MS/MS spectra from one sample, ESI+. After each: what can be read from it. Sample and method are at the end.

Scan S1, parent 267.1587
m/z 165.0547  100 C9H9O3+, 207.1015  96 C12H15O3+, 93.0699  73 C7H9+, 121.1012  71 C9H13+, 225.1122  70 C12H17O4+, 107.0857  57 C8H11+, 121.0648  53 C8H9O+, 81.0700  52 C6H9+, 95.0855  50 C7H11+, 163.1484  45 C12H19+, 133.1010  43 C10H13+, 119.0854  42 C9H11+, 249.1126  39, 203.1433  34 C14H19O+, 109.0649  33 C7H9O+, 175.1484  31 C13H19+, 231.1380  31 C15H19O2+, 109.1012  30 C8H13+, 147.1169  29 C11H15+, 69.0702  27 C5H9+, 105.0698  27 C8H9+, 149.0963  27 C10H13O+.
Call: Ion formula C15H23O4+; adduct and structure open. Retention 251 s.

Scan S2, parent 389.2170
m/z 255.1590  100 C14H23O4+, 237.1485  54 C14H21O3+, 219.1381  50, 201.1274  33 C14H17O+, 209.1536  33 C13H21O2+, 173.1325  32 C13H17+, 167.1431  27 C11H19O+, 135.0804  22 C9H11O+, 191.1431  21 C13H19O+, 121.0647  18 C8H9O+, 95.0855  18 C7H11+, 81.0700  14 C6H9+, 183.1168  14 C14H15+, 107.0855  11 C8H11+, 149.1326  10 C11H17+, 256.1627  9, 67.0546  9 C5H7+, 93.0698  9 C7H9+, 131.0856  8 C10H11+, 97.0649  7 C6H9O+, 113.0599  7 C6H9O2+, 125.0598  7 C7H9O2+.
Call: Ion C19H33O8+, likely [M+H]+ of C19H32O8; structure open. Retention 252 s.

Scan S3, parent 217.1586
m/z 173.1325  100 C13H17+, 175.1119  98 C12H15O+, 217.1588  92 precursor, 133.1011  62 C10H13+, 71.0858  36 C5H11+, 176.0703  31, 57.0704  25 C4H9+, 107.0856  19 C8H11+, 157.1011  17 C12H13+, 119.0856  17 C9H11+, 199.1488  14 C15H19+, 172.0747  14, 147.1164  14 C11H15+, 95.0490  13 C6H7O+, 95.0857  12 C7H11+, 105.0699  12 C8H9+, 189.1277  11 C13H17O+, 200.0711  11, 93.0701  11 C7H9+, 176.1155  9, 133.0648  9 C9H9O+, 135.0081  8.
Call: Ion formula C15H21O+; adduct and structure open. Retention 253 s.

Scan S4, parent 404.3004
m/z 81.0700  100 C6H9+, 85.0285  96 C4H5O2+, 60.0812  71 C3H10N+, 95.0855  71 C7H11+, 164.1515  46, 163.1481  42 C12H19+, 121.1011  41 C9H13+, 155.1431  38 C10H19O+, 156.1465  34, 137.1325  34 C10H17+, 82.0733  32, 67.0546  27 C5H7+, 107.0855  27 C8H11+, 96.0888  26, 71.0858  26 C5H11+, 122.1044  25, 93.0700  24 C7H9+, 138.1361  21, 57.0704  18 C4H9+, 326.2034  17, 144.1020  16 C7H14NO2+, 86.0319  15.
Call: Lipid: CAR 14:0;O2 (C21H41NO6, [M+H]+). Retention 255 s.

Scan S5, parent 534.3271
m/z 322.2739  100 C20H36NO2+, 62.0604  79 C2H8NO+, 340.2848  40 C20H38NO3+, 358.2953  21 C20H40NO4+, 95.0855  13 C7H11+, 81.0700  9 C6H9+, 323.2765  8, 359.1828  8, 109.1011  7 C8H13+, 141.0184  7 C6H5O4+, 240.1960  7 C14H26NO2+, 107.0855  6 C8H11+, 228.1964  5 C13H26NO2+, 121.1013  5 C9H13+, 135.1169  5 C10H15+, 85.1014  4 C6H13+, 67.0546  4 C5H7+, 71.0859  4 C5H11+.
Call: Ion formula C26H48NO10+; adduct and structure open. Retention 255 s.

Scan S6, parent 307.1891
m/z 151.0754  100 C9H11O2+, 191.1068  21 C12H15O2+, 122.0269  13, 69.0702  8 C5H9+, 271.1693  7 C18H23O2+, 81.0701  6 C6H9+, 177.0910  6 C11H13O2+, 289.1795  5 C18H25O3+, 95.0856  5 C7H11+, 130.0497  5, 152.0788  5, 163.0754  5 C10H11O2+, 83.0857  4 C6H11+.
Call: Ion C18H27O4+, likely [M+H]+ of C18H26O4; structure open. Retention 258 s.
Candidates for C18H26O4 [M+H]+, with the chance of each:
  5'-Carboxy-gamma-chromanol, Cc1c(O)cc2c(c1C)OC(C)(CCCC(C)C(=O)O)CC2 (0.43)
  something else (0.57)

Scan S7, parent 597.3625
m/z 385.3100  100 C26H41O2+, 367.2997  34 C26H39O+, 349.2889  29, 129.0909  25 C7H13O2+, 126.0549  25, 253.1948  22 C19H25+, 145.1011  22 C11H13+, 204.0867  21, 95.0854  19 C7H11+, 138.0548  16, 159.1167  15 C12H15+, 213.1637  15 C16H21+, 227.1792  14 C17H23+, 107.0855  14 C8H11+, 135.1167  14 C10H15+, 386.3132  13, 161.1324  13 C12H17+, 133.1011  13 C10H13+, 81.0700  12 C6H9+, 323.2729  12 C24H35+, 121.1012  12 C9H13+, 215.1795  12 C16H23+.
Call: Ion formula C32H53O10+; adduct and structure open. Class: Steroids and steroid derivatives. Retention 268 s.

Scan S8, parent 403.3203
m/z 385.3101  100 C26H41O2+, 95.0854  33 C7H11+, 145.1011  30 C11H13+, 129.0909  28 C7H13O2+, 253.1945  27, 159.1168  26 C12H15+, 135.1168  23 C10H15+, 81.0699  20 C6H9+, 147.1167  20 C11H15+, 121.1011  20 C9H13+, 161.1324  19 C12H17+, 213.1637  19 C16H21+, 349.2886  18 C26H37+, 227.1798  18 C17H23+, 107.0855  17 C8H11+, 367.2990  17 C26H39O+, 133.1012  16 C10H13+, 199.1482  16 C15H19+, 386.3122  15, 403.3232  14 precursor, 109.1012  14 C8H13+, 93.0698  14 C7H9+.
Call: Ion formula C26H43O3+; adduct and structure open. Retention 268 s.

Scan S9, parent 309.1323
m/z 85.0285  100 C4H5O2+, 209.1174  92 C12H17O3+, 291.1221  66 C16H19O5+, 259.0963  60 C15H15O4+, 231.1022  59 C14H15O3+, 217.0859  40 C13H13O3+, 263.1273  38 C15H19O4+, 197.0813  33 C10H13O4+, 199.0753  26 C13H11O2+, 251.1280  26 C14H19O4+, 277.1070  24 C15H17O5+, 81.0699  22 C6H9+, 195.1017  21 C11H15O3+, 189.0909  21 C12H13O2+, 93.0698  20 C7H9+, 227.0705  19 C14H11O3+, 121.1014  19 C9H13+, 249.1125  17 C14H17O4+, 211.0596  16 C10H11O5+, 109.1011  16 C8H13+, 247.0962  16 C14H15O4+, 203.1061  16 C13H15O2+.
Call: Ion C16H21O6+, likely [M+H]+ of C16H20O6; structure open. Retention 269 s.

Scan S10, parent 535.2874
m/z 359.2568  100 C21H36NaO3+, 535.2853  31 precursor, 324.2894  25, 359.2184  21 C20H32NaO4+, 62.0604  14, 137.1322  11 C10H17+, 360.2597  10, 342.2990  6, 257.1562  6, 109.1011  6 C8H13+, 95.0854  6 C7H11+, 81.0702  5 C6H9+, 123.1167  5 C9H15+, 114.0662  5, 141.0180  4 C6H5O4+.
Call: Ion C27H44NaO9+, likely [M+Na]+ of C27H44O9; structure open. Retention 271 s.

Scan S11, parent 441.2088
m/z 265.1772  100 C14H26NaO3+, 247.1670  30 C14H24NaO2+, 217.0318  16 C6H10NaO7+, 266.1800  9, 199.0213  8 C6H8NaO6+, 441.2095  6 precursor, 114.0660  5.
Call: Ion C20H34NaO9+, likely [M+Na]+ of C20H34O9; structure open. Retention 271 s.

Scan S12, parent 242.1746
m/z 72.0810  100 C4H10N+, 118.0862  92 C5H12NO2+, 97.1011  35 C7H13+, 178.9748  33, 55.0548  30 C4H7+, 242.1754  28 precursor, 160.9645  28, 132.9696  22, 95.0854  19 C7H11+, 224.1044  19, 196.1690  17 C12H22NO+, 114.0662  16, 81.0700  12 C6H9+, 69.0702  12 C5H9+, 125.0963  11 C8H13O+, 61.0400  11, 83.0856  11 C6H11+, 107.0855  10 C8H11+, 116.9746  10, 67.0546  10 C5H7+, 150.9798  8, 93.0699  8 C7H9+.
Call: Ion formula C13H24NO3+; adduct and structure open. Class: Carboxylic acids and derivatives. Retention 272 s.

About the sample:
Organism or sample type: Homo sapiens
MS platform: Q Exactive
Study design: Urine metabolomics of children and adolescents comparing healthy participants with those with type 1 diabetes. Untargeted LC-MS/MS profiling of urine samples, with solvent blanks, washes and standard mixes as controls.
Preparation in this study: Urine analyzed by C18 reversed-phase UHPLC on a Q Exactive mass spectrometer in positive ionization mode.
Method: C18 RP-UHPLC positive mode, Q Exactive
Material: urine
Clinical group: healthy
Dataset: SEED Grants - - Urine
Repository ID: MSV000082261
